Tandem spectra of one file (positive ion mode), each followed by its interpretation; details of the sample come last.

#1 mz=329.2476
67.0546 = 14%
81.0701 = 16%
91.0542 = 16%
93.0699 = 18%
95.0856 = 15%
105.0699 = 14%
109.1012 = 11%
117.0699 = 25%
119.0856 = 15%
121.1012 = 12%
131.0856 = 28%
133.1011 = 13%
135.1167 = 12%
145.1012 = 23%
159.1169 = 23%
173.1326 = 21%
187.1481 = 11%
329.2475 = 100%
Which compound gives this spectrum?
Composition C22H33O2+; not identified further. Estimated probability 1.00. Retention 6.7 min.
Fragment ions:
- 67.0546 = C5H7+
- 81.0701 = C6H9+
- 91.0542 = C7H7+
- 93.0699 = C7H9+
- 95.0856 = C7H11+
- 105.0699 = C8H9+
- 109.1012 = C8H13+
- 117.0699 = C9H9+
- 119.0856 = C9H11+
- 131.0856 = C10H11+ (C12H22O2 lost)
- 135.1167 = C10H15+ (C12H18O2 lost)
- 145.1012 = C11H13+ (C11H20O2 lost)
- 159.1169 = C12H15+ (C10H18O2 lost)
- 173.1326 = C13H17+ (C9H16O2 lost)
- 187.1481 = C14H19+ (C8H14O2 lost)
- 329.2475 = C22H33O2+ (precursor)

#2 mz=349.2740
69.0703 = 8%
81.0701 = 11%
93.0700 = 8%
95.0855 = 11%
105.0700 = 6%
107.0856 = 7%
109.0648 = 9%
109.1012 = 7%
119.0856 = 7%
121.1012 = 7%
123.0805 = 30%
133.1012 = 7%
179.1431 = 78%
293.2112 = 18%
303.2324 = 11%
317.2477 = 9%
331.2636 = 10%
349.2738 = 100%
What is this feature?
Composition C22H37O3+; not identified further. Estimated probability 0.99. Retention 6.7 min.
Fragment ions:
- 69.0703 = C5H9+
- 81.0701 = C6H9+
- 93.0700 = C7H9+
- 95.0855 = C7H11+
- 105.0700 = C8H9+
- 107.0856 = C8H11+
- 109.0648 = C7H9O+
- 109.1012 = C8H13+
- 119.0856 = C9H11+
- 123.0805 = C8H11O+
- 179.1431 = C12H19O+ (C10H18O2 lost)
- 293.2112 = C18H29O3+ (C4H8 lost)
- 303.2324 = C20H31O2+ (C2H6O lost)
- 317.2477 = C21H33O2+ (CH4O lost)
- 331.2636 = C22H35O2+ (H2O lost)
- 349.2738 = C22H37O3+ (precursor)

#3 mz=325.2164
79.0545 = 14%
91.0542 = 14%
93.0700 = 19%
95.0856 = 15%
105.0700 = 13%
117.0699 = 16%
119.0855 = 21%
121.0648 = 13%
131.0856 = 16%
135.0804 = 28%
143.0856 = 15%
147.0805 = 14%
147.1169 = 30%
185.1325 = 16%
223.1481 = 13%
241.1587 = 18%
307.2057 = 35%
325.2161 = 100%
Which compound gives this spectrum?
Composition C22H29O2+; not identified further. Estimated probability 1.00. Retention 6.7 min.
Fragment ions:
- 79.0545 = C6H7+
- 91.0542 = C7H7+
- 93.0700 = C7H9+
- 95.0856 = C7H11+
- 105.0700 = C8H9+
- 117.0699 = C9H9+
- 119.0855 = C9H11+
- 121.0648 = C8H9O+
- 131.0856 = C10H11+ (C12H18O2 lost)
- 135.0804 = C9H11O+ (C13H18O lost)
- 143.0856 = C11H11+ (C11H18O2 lost)
- 147.0805 = C10H11O+ (C12H18O lost)
- 147.1169 = C11H15+ (C11H14O2 lost)
- 185.1325 = C14H17+ (C8H12O2 lost)
- 223.1481 = C17H19+ (C5H10O2 lost)
- 241.1587 = C17H21O+ (C5H8O lost)
- 307.2057 = C22H27O+ (H2O lost)
- 325.2161 = C22H29O2+ (precursor)

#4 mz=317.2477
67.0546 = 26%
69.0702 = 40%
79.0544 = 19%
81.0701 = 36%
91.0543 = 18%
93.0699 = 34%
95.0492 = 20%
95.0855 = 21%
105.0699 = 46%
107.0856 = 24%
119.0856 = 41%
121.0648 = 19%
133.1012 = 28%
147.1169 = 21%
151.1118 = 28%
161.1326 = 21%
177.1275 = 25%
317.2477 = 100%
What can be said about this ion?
Composition C21H33O2+; not identified further. Estimated probability 0.99. Retention 6.7 min.
Fragment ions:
- 67.0546 = C5H7+
- 69.0702 = C5H9+
- 79.0544 = C6H7+
- 81.0701 = C6H9+
- 91.0543 = C7H7+
- 93.0699 = C7H9+
- 95.0492 = C6H7O+
- 95.0855 = C7H11+
- 105.0699 = C8H9+
- 107.0856 = C8H11+
- 119.0856 = C9H11+ (C12H22O2 lost)
- 121.0648 = C8H9O+ (C13H24O lost)
- 147.1169 = C11H15+ (C10H18O2 lost)
- 151.1118 = C10H15O+ (C11H18O lost)
- 161.1326 = C12H17+ (C9H16O2 lost)
- 177.1275 = C12H17O+ (C9H16O lost)
- 317.2477 = C21H33O2+ (precursor)

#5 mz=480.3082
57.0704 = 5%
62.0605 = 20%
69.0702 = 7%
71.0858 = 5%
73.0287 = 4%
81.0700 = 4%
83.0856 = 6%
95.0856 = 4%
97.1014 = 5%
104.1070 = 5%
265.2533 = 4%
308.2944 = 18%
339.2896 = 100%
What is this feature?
LPE 18:1, C23H46NO7P, [M+H]+; lysophosphatidylethanolamine by its class-specific fragments. The chain is known only by its carbons and double bonds. Retention 6.7 min.
Fragment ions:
- 57.0704 = C4H9+
- 62.0605 = C2H8NO+
- 69.0702 = C5H9+
- 71.0858 = C5H11+
- 81.0700 = C6H9+
- 83.0856 = C6H11+
- 95.0856 = C7H11+
- 97.1014 = C7H13+
- 308.2944 = C20H38NO+ (C3H9O6P lost)
- 339.2896 = C21H39O3+ (C2H8NO4P lost)

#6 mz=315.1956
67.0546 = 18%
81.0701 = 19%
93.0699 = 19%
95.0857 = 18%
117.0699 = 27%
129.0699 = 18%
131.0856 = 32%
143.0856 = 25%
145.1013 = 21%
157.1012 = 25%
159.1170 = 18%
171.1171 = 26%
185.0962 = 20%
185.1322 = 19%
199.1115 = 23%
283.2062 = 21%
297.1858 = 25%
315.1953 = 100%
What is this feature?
Composition C20H27O3+; not identified further. Estimated probability 1.00. Retention 6.8 min.
Fragment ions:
- 67.0546 = C5H7+
- 81.0701 = C6H9+
- 93.0699 = C7H9+
- 95.0857 = C7H11+
- 117.0699 = C9H9+ (C11H18O3 lost)
- 129.0699 = C10H9+ (C10H18O3 lost)
- 131.0856 = C10H11+ (C10H16O3 lost)
- 143.0856 = C11H11+ (C9H16O3 lost)
- 145.1013 = C11H13+ (C9H14O3 lost)
- 157.1012 = C12H13+ (C8H14O3 lost)
- 159.1170 = C12H15+ (C8H12O3 lost)
- 171.1171 = C13H15+ (C7H12O3 lost)
- 185.0962 = C13H13O+ (C7H14O2 lost)
- 185.1322 = C14H17+ (C6H10O3 lost)
- 199.1115 = C14H15O+ (C6H12O2 lost)
- 297.1858 = C20H25O2+ (H2O lost)
- 315.1953 = C20H27O3+ (precursor)

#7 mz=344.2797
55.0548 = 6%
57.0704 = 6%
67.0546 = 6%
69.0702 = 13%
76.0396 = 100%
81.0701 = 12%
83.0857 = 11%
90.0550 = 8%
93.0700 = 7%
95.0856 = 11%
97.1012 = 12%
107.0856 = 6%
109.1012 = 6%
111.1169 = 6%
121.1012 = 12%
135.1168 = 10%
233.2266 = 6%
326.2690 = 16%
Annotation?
Composition C19H38NO4+; not identified further. Estimated probability 1.00. Retention 6.8 min.
Fragment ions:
- 55.0548 = C4H7+
- 57.0704 = C4H9+
- 67.0546 = C5H7+
- 69.0702 = C5H9+
- 76.0396 = C2H6NO2+
- 81.0701 = C6H9+
- 83.0857 = C6H11+
- 90.0550 = C3H8NO2+
- 93.0700 = C7H9+
- 95.0856 = C7H11+
- 97.1012 = C7H13+
- 107.0856 = C8H11+
- 109.1012 = C8H13+
- 111.1169 = C8H15+
- 135.1168 = C10H15+
- 233.2266 = C17H29+ (C2H9NO4 lost)
- 326.2690 = C19H36NO3+ (H2O lost)

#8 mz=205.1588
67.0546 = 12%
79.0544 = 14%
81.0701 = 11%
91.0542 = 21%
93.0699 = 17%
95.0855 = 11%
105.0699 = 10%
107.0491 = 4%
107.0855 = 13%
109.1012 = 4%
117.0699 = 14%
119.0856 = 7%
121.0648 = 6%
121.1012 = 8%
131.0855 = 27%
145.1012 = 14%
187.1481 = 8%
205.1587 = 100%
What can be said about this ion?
Composition C14H21O+; not identified further. Estimated probability 1.00. Retention 6.8 min.
Fragment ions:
- 67.0546 = C5H7+ (C9H14O lost)
- 79.0544 = C6H7+ (C8H14O lost)
- 81.0701 = C6H9+ (C8H12O lost)
- 91.0542 = C7H7+ (C7H14O lost)
- 93.0699 = C7H9+ (C7H12O lost)
- 95.0855 = C7H11+ (C7H10O lost)
- 105.0699 = C8H9+ (C6H12O lost)
- 107.0491 = C7H7O+ (C7H14 lost)
- 107.0855 = C8H11+ (C6H10O lost)
- 109.1012 = C8H13+ (C6H8O lost)
- 117.0699 = C9H9+ (C5H12O lost)
- 119.0856 = C9H11+ (C5H10O lost)
- 121.0648 = C8H9O+ (C6H12 lost)
- 131.0855 = C10H11+ (C4H10O lost)
- 145.1012 = C11H13+ (C3H8O lost)
- 187.1481 = C14H19+ (H2O lost)
- 205.1587 = C14H21O+ (precursor)

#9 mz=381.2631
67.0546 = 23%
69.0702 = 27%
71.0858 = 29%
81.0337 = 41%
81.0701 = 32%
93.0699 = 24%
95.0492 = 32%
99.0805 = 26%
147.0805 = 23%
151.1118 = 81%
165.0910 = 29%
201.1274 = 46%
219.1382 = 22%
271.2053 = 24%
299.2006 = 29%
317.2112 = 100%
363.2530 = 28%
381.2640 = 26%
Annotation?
Best ion formula, uncertain: C22H37O5+. Estimated probability 0.69. Retention 6.9 min.
Fragment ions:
- 67.0546 = C5H7+
- 69.0702 = C5H9+
- 71.0858 = C5H11+
- 81.0337 = C5H5O+
- 81.0701 = C6H9+
- 93.0699 = C7H9+
- 95.0492 = C6H7O+
- 99.0805 = C6H11O+
- 147.0805 = C10H11O+
- 151.1118 = C10H15O+
- 165.0910 = C10H13O2+
- 201.1274 = C14H17O+ (C8H20O4 lost)
- 219.1382 = C14H19O2+ (C8H18O3 lost)
- 271.2053 = C19H27O+ (C3H10O4 lost)
- 299.2006 = C20H27O2+ (C2H10O3 lost)
- 317.2112 = C20H29O3+ (C2H8O2 lost)
- 363.2530 = C22H35O4+ (H2O lost)
- 381.2640 = C22H37O5+ (precursor)

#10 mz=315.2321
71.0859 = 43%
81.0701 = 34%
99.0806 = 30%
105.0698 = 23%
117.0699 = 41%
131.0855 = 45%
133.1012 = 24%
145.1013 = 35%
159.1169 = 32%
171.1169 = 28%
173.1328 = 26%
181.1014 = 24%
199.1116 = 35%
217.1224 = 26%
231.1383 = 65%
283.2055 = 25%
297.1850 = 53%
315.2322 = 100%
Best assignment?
Composition C21H31O2+; not identified further. Estimated probability 1.00. Retention 6.9 min.
Fragment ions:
- 71.0859 = C5H11+
- 81.0701 = C6H9+
- 99.0806 = C6H11O+
- 105.0698 = C8H9+
- 117.0699 = C9H9+ (C12H22O2 lost)
- 131.0855 = C10H11+ (C11H20O2 lost)
- 145.1013 = C11H13+ (C10H18O2 lost)
- 159.1169 = C12H15+ (C9H16O2 lost)
- 171.1169 = C13H15+ (C8H16O2 lost)
- 173.1328 = C13H17+ (C8H14O2 lost)
- 199.1116 = C14H15O+ (C7H16O lost)
- 217.1224 = C14H17O2+ (C7H14 lost)
- 231.1383 = C15H19O2+ (C6H12 lost)
- 283.2055 = C20H27O+ (CH4O lost)
- 315.2322 = C21H31O2+ (precursor)

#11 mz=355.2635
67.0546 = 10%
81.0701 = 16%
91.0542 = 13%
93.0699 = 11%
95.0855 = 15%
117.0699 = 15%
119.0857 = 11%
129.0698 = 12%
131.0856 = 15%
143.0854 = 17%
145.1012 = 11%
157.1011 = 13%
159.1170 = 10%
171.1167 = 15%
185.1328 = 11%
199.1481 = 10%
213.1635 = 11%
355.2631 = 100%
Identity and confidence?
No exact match. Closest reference: FA 20:5;O ([M+H-H2O]+ 301.2162), shifted by +54.0470 (+C4H6). That gives C24H35O2+. The link is tentative. Retention 6.9 min.
Fragment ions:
- 67.0546 = C5H7+
- 81.0701 = C6H9+
- 91.0542 = C7H7+
- 93.0699 = C7H9+
- 95.0855 = C7H11+
- 117.0699 = C9H9+
- 119.0857 = C9H11+
- 129.0698 = C10H9+
- 131.0856 = C10H11+
- 143.0854 = C11H11+
- 145.1012 = C11H13+
- 157.1011 = C12H13+ (C12H22O2 lost)
- 159.1170 = C12H15+ (C12H20O2 lost)
- 171.1167 = C13H15+ (C11H20O2 lost)
- 185.1328 = C14H17+ (C10H18O2 lost)
- 199.1481 = C15H19+ (C9H16O2 lost)
- 213.1635 = C16H21+ (C8H14O2 lost)
- 355.2631 = C24H35O2+ (precursor)

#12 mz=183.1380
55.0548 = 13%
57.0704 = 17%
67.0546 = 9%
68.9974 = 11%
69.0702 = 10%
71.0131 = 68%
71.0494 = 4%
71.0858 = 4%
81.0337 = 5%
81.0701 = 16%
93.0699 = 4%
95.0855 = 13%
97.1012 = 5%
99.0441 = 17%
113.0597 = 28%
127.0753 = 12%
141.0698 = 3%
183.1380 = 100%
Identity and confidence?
Composition C11H19O2+; not identified further. Estimated probability 1.00. Retention 6.9 min.
Fragment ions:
- 55.0548 = C4H7+ (C7H12O2 lost)
- 57.0704 = C4H9+ (C7H10O2 lost)
- 67.0546 = C5H7+ (C6H12O2 lost)
- 68.9974 = C3HO2+ (C8H18 lost)
- 69.0702 = C5H9+ (C6H10O2 lost)
- 71.0131 = C3H3O2+ (C8H16 lost)
- 71.0494 = C4H7O+ (C7H12O lost)
- 71.0858 = C5H11+ (C6H8O2 lost)
- 81.0337 = C5H5O+ (C6H14O lost)
- 81.0701 = C6H9+ (C5H10O2 lost)
- 93.0699 = C7H9+ (C4H10O2 lost)
- 95.0855 = C7H11+ (C4H8O2 lost)
- 97.1012 = C7H13+ (C4H6O2 lost)
- 99.0441 = C5H7O2+ (C6H12 lost)
- 113.0597 = C6H9O2+ (C5H10 lost)
- 127.0753 = C7H11O2+ (C4H8 lost)
- 183.1380 = C11H19O2+ (precursor)

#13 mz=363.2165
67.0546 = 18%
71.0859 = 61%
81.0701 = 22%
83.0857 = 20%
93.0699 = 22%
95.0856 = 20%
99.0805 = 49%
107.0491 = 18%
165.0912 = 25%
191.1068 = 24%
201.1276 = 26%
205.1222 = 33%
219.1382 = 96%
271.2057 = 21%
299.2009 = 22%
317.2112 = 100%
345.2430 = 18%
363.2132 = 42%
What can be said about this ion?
Composition C21H31O5+; not identified further. Estimated probability 0.96. Retention 6.9 min.
Fragment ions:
- 67.0546 = C5H7+
- 71.0859 = C5H11+
- 81.0701 = C6H9+
- 83.0857 = C6H11+
- 93.0699 = C7H9+
- 95.0856 = C7H11+
- 99.0805 = C6H11O+
- 107.0491 = C7H7O+
- 165.0912 = C10H13O2+ (C11H18O3 lost)
- 191.1068 = C12H15O2+ (C9H16O3 lost)
- 201.1276 = C14H17O+ (C7H14O4 lost)
- 205.1222 = C13H17O2+ (C8H14O3 lost)
- 219.1382 = C14H19O2+ (C7H12O3 lost)
- 271.2057 = C19H27O+ (C2H4O4 lost)
- 299.2009 = C20H27O2+ (CH2O2 + H2O lost)
- 317.2112 = C20H29O3+ (CH2O2 lost)
- 363.2132 = C21H31O5+ (precursor)

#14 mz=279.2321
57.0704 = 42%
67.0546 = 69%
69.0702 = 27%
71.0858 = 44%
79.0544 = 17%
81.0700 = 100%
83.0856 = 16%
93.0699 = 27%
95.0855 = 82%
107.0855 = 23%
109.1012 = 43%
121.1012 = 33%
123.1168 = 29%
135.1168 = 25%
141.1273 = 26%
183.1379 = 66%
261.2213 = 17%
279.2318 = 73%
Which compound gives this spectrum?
Composition C18H31O2+; not identified further. Class: Fatty Acyls. Estimated probability 1.00. Retention 6.9 min.
Fragment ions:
- 57.0704 = C4H9+
- 67.0546 = C5H7+
- 69.0702 = C5H9+
- 71.0858 = C5H11+
- 79.0544 = C6H7+
- 81.0700 = C6H9+ (C12H22O2 lost)
- 83.0856 = C6H11+ (C12H20O2 lost)
- 93.0699 = C7H9+ (C11H22O2 lost)
- 95.0855 = C7H11+ (C11H20O2 lost)
- 107.0855 = C8H11+ (C10H20O2 lost)
- 109.1012 = C8H13+ (C10H18O2 lost)
- 123.1168 = C9H15+ (C9H16O2 lost)
- 135.1168 = C10H15+ (C8H16O2 lost)
- 141.1273 = C9H17O+ (C9H14O lost)
- 183.1379 = C11H19O2+ (C7H12 lost)
- 261.2213 = C18H29O+ (H2O lost)
- 279.2318 = C18H31O2+ (precursor)

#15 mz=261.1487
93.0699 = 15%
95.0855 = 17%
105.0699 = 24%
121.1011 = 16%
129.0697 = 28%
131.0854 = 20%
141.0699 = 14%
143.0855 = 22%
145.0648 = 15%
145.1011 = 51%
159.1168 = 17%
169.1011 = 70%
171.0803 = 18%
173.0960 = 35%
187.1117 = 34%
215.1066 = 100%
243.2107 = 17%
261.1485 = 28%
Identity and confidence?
Composition C16H21O3+; not identified further. Estimated probability 1.00. Retention 6.9 min.
Fragment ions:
- 93.0699 = C7H9+ (C9H12O3 lost)
- 95.0855 = C7H11+ (C9H10O3 lost)
- 105.0699 = C8H9+ (C8H12O3 lost)
- 129.0697 = C10H9+ (C6H12O3 lost)
- 131.0854 = C10H11+ (C6H10O3 lost)
- 141.0699 = C11H9+ (C5H12O3 lost)
- 143.0855 = C11H11+ (C5H10O3 lost)
- 145.0648 = C10H9O+ (C6H12O2 lost)
- 145.1011 = C11H13+ (C5H8O3 lost)
- 159.1168 = C12H15+ (C4H6O3 lost)
- 169.1011 = C13H13+ (C3H8O3 lost)
- 171.0803 = C12H11O+ (C4H10O2 lost)
- 173.0960 = C12H13O+ (C4H8O2 lost)
- 187.1117 = C13H15O+ (C3H6O2 lost)
- 215.1066 = C14H15O2+ (C2H6O lost)
- 261.1485 = C16H21O3+ (precursor)

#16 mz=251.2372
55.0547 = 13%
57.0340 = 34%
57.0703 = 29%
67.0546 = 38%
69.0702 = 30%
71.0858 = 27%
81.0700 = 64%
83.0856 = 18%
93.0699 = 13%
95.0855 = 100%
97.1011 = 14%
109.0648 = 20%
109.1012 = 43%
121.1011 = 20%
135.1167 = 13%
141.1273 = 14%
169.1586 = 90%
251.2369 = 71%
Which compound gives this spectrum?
Composition C17H31O+; not identified further. Estimated probability 1.00. Retention 6.9 min.
Fragment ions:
- 55.0547 = C4H7+ (C13H24O lost)
- 57.0340 = C3H5O+ (C14H26 lost)
- 57.0703 = C4H9+ (C13H22O lost)
- 67.0546 = C5H7+ (C12H24O lost)
- 69.0702 = C5H9+ (C12H22O lost)
- 71.0858 = C5H11+ (C12H20O lost)
- 81.0700 = C6H9+ (C11H22O lost)
- 83.0856 = C6H11+ (C11H20O lost)
- 93.0699 = C7H9+ (C10H22O lost)
- 95.0855 = C7H11+ (C10H20O lost)
- 97.1011 = C7H13+ (C10H18O lost)
- 109.0648 = C7H9O+ (C10H22 lost)
- 109.1012 = C8H13+ (C9H18O lost)
- 135.1167 = C10H15+ (C7H16O lost)
- 141.1273 = C9H17O+ (C8H14 lost)
- 169.1586 = C11H21O+ (C6H10 lost)
- 251.2369 = C17H31O+ (precursor)

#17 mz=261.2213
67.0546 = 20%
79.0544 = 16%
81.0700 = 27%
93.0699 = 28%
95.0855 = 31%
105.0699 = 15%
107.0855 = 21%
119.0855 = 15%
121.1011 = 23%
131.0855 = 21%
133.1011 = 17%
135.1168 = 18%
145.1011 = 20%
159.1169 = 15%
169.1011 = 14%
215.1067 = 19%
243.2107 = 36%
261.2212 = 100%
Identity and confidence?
Composition C18H29O+; not identified further. Class: Fatty Acyls. Estimated probability 1.00. Retention 6.9 min.
Fragment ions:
- 67.0546 = C5H7+ (C13H22O lost)
- 79.0544 = C6H7+ (C12H22O lost)
- 81.0700 = C6H9+ (C12H20O lost)
- 93.0699 = C7H9+ (C11H20O lost)
- 95.0855 = C7H11+ (C11H18O lost)
- 105.0699 = C8H9+ (C10H20O lost)
- 107.0855 = C8H11+ (C10H18O lost)
- 119.0855 = C9H11+ (C9H18O lost)
- 131.0855 = C10H11+ (C8H18O lost)
- 135.1168 = C10H15+ (C8H14O lost)
- 145.1011 = C11H13+ (C7H16O lost)
- 159.1169 = C12H15+ (C6H14O lost)
- 243.2107 = C18H27+ (H2O lost)
- 261.2212 = C18H29O+ (precursor)

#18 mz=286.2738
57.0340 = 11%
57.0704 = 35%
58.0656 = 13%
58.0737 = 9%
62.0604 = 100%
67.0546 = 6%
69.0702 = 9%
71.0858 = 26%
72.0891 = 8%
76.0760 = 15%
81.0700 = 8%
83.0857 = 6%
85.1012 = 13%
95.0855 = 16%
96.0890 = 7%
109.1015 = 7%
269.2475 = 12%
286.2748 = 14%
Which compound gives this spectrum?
N-acylethanolamine; NAE 15:0; C17H35NO2; [M+H]+. Retention 6.9 min.
Fragment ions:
- 57.0340 = C3H5O+
- 57.0704 = C4H9+
- 58.0656 = C3H8N+
- 62.0604 = C2H8NO+
- 67.0546 = C5H7+
- 69.0702 = C5H9+
- 71.0858 = C5H11+
- 76.0760 = C3H10NO+
- 81.0700 = C6H9+
- 83.0857 = C6H11+
- 85.1012 = C6H13+
- 95.0855 = C7H11+ (C10H25NO2 lost)
- 109.1015 = C8H13+ (C9H23NO2 lost)
- 269.2475 = C17H33O2+ (NH3 lost)
- 286.2748 = C17H36NO2+ (precursor)

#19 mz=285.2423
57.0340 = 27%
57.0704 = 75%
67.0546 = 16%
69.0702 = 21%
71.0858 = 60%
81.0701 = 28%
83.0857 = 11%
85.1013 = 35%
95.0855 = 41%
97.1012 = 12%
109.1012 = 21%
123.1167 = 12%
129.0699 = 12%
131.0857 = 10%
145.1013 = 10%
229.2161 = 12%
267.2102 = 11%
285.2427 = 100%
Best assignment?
Composition C17H33O3+; not identified further. Estimated probability 1.00. Retention 7.0 min.
Fragment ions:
- 57.0340 = C3H5O+
- 57.0704 = C4H9+
- 67.0546 = C5H7+
- 69.0702 = C5H9+
- 71.0858 = C5H11+
- 81.0701 = C6H9+
- 83.0857 = C6H11+
- 85.1013 = C6H13+
- 95.0855 = C7H11+ (C10H22O3 lost)
- 97.1012 = C7H13+ (C10H20O3 lost)
- 109.1012 = C8H13+ (C9H20O3 lost)
- 123.1167 = C9H15+ (C8H18O3 lost)
- 131.0857 = C10H11+ (C7H22O3 lost)
- 145.1013 = C11H13+ (C6H20O3 lost)
- 229.2161 = C14H29O2+ (C3H4O lost)
- 285.2427 = C17H33O3+ (precursor)

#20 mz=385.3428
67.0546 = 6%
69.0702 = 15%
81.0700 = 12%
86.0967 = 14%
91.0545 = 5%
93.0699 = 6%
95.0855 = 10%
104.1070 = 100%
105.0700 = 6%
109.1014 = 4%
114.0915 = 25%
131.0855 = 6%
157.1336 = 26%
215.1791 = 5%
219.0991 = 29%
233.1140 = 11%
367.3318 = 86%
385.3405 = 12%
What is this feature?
C22H45N2O3+; most likely C22H44N2O3 as [M+H]+. No structure assigned. Estimated probability 0.86. Retention 7.0 min.
Fragment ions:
- 67.0546 = C5H7+
- 69.0702 = C5H9+
- 81.0700 = C6H9+
- 86.0967 = C5H12N+
- 91.0545 = C7H7+
- 93.0699 = C7H9+
- 95.0855 = C7H11+
- 104.1070 = C5H14NO+
- 105.0700 = C8H9+
- 109.1014 = C8H13+
- 114.0915 = C6H12NO+
- 131.0855 = C10H11+
- 157.1336 = C8H17N2O+
- 367.3318 = C22H43N2O2+ (H2O lost)
- 385.3405 = C22H45N2O3+ (precursor)

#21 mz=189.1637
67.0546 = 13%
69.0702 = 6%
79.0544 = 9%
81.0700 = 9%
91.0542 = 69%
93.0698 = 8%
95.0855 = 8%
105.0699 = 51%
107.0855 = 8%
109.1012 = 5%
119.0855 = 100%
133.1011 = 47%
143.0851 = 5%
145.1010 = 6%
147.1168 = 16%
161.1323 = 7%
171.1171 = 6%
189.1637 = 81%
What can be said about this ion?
Composition C14H21+; not identified further. Estimated probability 1.00. Retention 7.0 min.
Fragment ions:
- 67.0546 = C5H7+ (C9H14 lost)
- 69.0702 = C5H9+ (C9H12 lost)
- 79.0544 = C6H7+ (C8H14 lost)
- 81.0700 = C6H9+ (C8H12 lost)
- 91.0542 = C7H7+ (C7H14 lost)
- 93.0698 = C7H9+ (C7H12 lost)
- 95.0855 = C7H11+ (C7H10 lost)
- 105.0699 = C8H9+ (C6H12 lost)
- 107.0855 = C8H11+ (C6H10 lost)
- 109.1012 = C8H13+ (C6H8 lost)
- 119.0855 = C9H11+ (C5H10 lost)
- 145.1010 = C11H13+ (C3H8 lost)
- 147.1168 = C11H15+ (C3H6 lost)
- 161.1323 = C12H17+ (C2H4 lost)
- 189.1637 = C14H21+ (precursor)
Possible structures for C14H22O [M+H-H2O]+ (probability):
- 0.05 C=CC=CC=CC=CC(O)CCCCC (in silico)
- 0.95 none of these

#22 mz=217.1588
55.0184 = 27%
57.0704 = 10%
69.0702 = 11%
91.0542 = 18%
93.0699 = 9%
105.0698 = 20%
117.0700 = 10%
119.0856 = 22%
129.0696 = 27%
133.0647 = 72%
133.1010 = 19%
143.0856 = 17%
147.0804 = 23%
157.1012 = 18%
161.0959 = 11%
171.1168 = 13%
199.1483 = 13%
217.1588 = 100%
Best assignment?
Composition C15H21O+; not identified further. Estimated probability 1.00. Retention 7.0 min.
Fragment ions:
- 55.0184 = C3H3O+ (C12H18 lost)
- 57.0704 = C4H9+ (C11H12O lost)
- 69.0702 = C5H9+ (C10H12O lost)
- 91.0542 = C7H7+ (C8H14O lost)
- 93.0699 = C7H9+ (C8H12O lost)
- 105.0698 = C8H9+ (C7H12O lost)
- 117.0700 = C9H9+ (C6H12O lost)
- 119.0856 = C9H11+ (C6H10O lost)
- 129.0696 = C10H9+ (C5H12O lost)
- 133.0647 = C9H9O+ (C6H12 lost)
- 143.0856 = C11H11+ (C4H10O lost)
- 147.0804 = C10H11O+ (C5H10 lost)
- 157.1012 = C12H13+ (C3H8O lost)
- 161.0959 = C11H13O+ (C4H8 lost)
- 171.1168 = C13H15+ (C2H6O lost)
- 199.1483 = C15H19+ (H2O lost)
- 217.1588 = C15H21O+ (precursor)

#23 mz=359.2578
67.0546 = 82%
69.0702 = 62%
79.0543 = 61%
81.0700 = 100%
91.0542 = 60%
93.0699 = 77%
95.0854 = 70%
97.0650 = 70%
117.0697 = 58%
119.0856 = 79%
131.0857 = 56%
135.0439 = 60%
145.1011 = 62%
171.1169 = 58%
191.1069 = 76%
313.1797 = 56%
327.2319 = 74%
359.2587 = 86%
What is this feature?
Composition C23H35O3+; not identified further. Estimated probability 0.99. Retention 7.0 min.
Fragment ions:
- 67.0546 = C5H7+
- 69.0702 = C5H9+
- 79.0543 = C6H7+
- 81.0700 = C6H9+
- 91.0542 = C7H7+
- 93.0699 = C7H9+
- 95.0854 = C7H11+
- 97.0650 = C6H9O+
- 117.0697 = C9H9+
- 119.0856 = C9H11+
- 131.0857 = C10H11+
- 135.0439 = C8H7O2+
- 145.1011 = C11H13+
- 171.1169 = C13H15+ (C10H20O3 lost)
- 191.1069 = C12H15O2+ (C11H20O lost)
- 327.2319 = C22H31O2+ (CH4O lost)
- 359.2587 = C23H35O3+ (precursor)

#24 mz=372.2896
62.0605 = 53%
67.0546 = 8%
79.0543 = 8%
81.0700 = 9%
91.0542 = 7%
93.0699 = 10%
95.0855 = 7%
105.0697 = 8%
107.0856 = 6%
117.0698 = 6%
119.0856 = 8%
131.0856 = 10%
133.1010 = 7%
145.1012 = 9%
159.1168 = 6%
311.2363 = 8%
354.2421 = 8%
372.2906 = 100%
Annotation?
Fragments are those of a N-acylethanolamine. Mass fits NAE 22:6, C24H37NO2, as [M+H]+. Retention 7.0 min.
Fragment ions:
- 62.0605 = C2H8NO+
- 67.0546 = C5H7+
- 79.0543 = C6H7+
- 81.0700 = C6H9+
- 91.0542 = C7H7+
- 93.0699 = C7H9+
- 95.0855 = C7H11+
- 105.0697 = C8H9+
- 107.0856 = C8H11+
- 117.0698 = C9H9+
- 119.0856 = C9H11+
- 131.0856 = C10H11+
- 145.1012 = C11H13+
- 159.1168 = C12H15+
- 311.2363 = C22H31O+ (C2H7NO lost)
- 372.2906 = C24H38NO2+ (precursor)

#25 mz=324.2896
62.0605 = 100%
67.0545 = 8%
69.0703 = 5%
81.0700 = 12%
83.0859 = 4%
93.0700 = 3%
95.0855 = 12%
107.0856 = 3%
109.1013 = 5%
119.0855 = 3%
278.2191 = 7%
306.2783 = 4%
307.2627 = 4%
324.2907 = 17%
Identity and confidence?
Lipid NAE 18:2 (C20H37NO2, [M+H]+); chains and positions are not fixed. Estimated probability 0.98. Retention 7.0 min.
Fragment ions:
- 62.0605 = C2H8NO+
- 67.0545 = C5H7+
- 69.0703 = C5H9+
- 81.0700 = C6H9+
- 95.0855 = C7H11+
- 109.1013 = C8H13+
- 307.2627 = C20H35O2+ (NH3 lost)
- 324.2907 = C20H38NO2+ (precursor)

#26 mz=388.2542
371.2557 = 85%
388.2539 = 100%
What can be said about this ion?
Unknown. Retention 7.0 min.

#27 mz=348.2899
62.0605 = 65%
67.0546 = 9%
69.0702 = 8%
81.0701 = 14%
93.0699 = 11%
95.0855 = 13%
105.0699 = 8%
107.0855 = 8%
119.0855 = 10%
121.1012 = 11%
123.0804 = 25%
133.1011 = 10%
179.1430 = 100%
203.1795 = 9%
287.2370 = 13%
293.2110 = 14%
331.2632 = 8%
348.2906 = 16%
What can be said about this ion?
Lipid: NAE 20:4 (C22H37NO2, [M+H]+). Double-bond position and branching are not determined. Retention 7.0 min.
Fragment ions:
- 62.0605 = C2H8NO+
- 67.0546 = C5H7+
- 69.0702 = C5H9+
- 81.0701 = C6H9+
- 93.0699 = C7H9+
- 95.0855 = C7H11+
- 105.0699 = C8H9+
- 107.0855 = C8H11+
- 119.0855 = C9H11+
- 123.0804 = C8H11O+
- 179.1430 = C12H19O+ (C10H19NO lost)
- 203.1795 = C15H23+ (C7H15NO2 lost)
- 287.2370 = C20H31O+ (C2H7NO lost)
- 331.2632 = C22H35O2+ (NH3 lost)
- 348.2906 = C22H38NO2+ (precursor)

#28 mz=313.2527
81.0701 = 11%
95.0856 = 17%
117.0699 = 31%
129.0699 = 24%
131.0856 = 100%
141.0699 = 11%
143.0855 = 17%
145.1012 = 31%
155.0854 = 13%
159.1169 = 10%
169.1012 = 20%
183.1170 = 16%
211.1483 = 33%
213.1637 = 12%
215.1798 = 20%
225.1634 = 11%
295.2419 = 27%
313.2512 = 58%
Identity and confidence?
Composition C22H33O+; not identified further. Estimated probability 0.99. Retention 7.0 min.
Fragment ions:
- 81.0701 = C6H9+
- 95.0856 = C7H11+
- 117.0699 = C9H9+ (C13H24O lost)
- 129.0699 = C10H9+ (C12H24O lost)
- 131.0856 = C10H11+ (C12H22O lost)
- 141.0699 = C11H9+ (C11H24O lost)
- 143.0855 = C11H11+ (C11H22O lost)
- 145.1012 = C11H13+ (C11H20O lost)
- 155.0854 = C12H11+ (C10H22O lost)
- 159.1169 = C12H15+ (C10H18O lost)
- 169.1012 = C13H13+ (C9H20O lost)
- 183.1170 = C14H15+ (C8H18O lost)
- 211.1483 = C16H19+ (C6H14O lost)
- 213.1637 = C16H21+ (C6H12O lost)
- 215.1798 = C16H23+ (C6H10O lost)
- 225.1634 = C17H21+ (C5H12O lost)
- 295.2419 = C22H31+ (H2O lost)
- 313.2512 = C22H33O+ (precursor)

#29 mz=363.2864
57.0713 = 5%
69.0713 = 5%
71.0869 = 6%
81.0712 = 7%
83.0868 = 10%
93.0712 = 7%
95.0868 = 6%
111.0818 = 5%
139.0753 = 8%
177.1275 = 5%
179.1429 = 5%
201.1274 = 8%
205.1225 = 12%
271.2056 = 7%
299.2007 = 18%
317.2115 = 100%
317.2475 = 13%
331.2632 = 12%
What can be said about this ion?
Unassigned. Retention 7.0 min.

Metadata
Source given for the study: environmental samples
MS platform: Q Exactive
Method: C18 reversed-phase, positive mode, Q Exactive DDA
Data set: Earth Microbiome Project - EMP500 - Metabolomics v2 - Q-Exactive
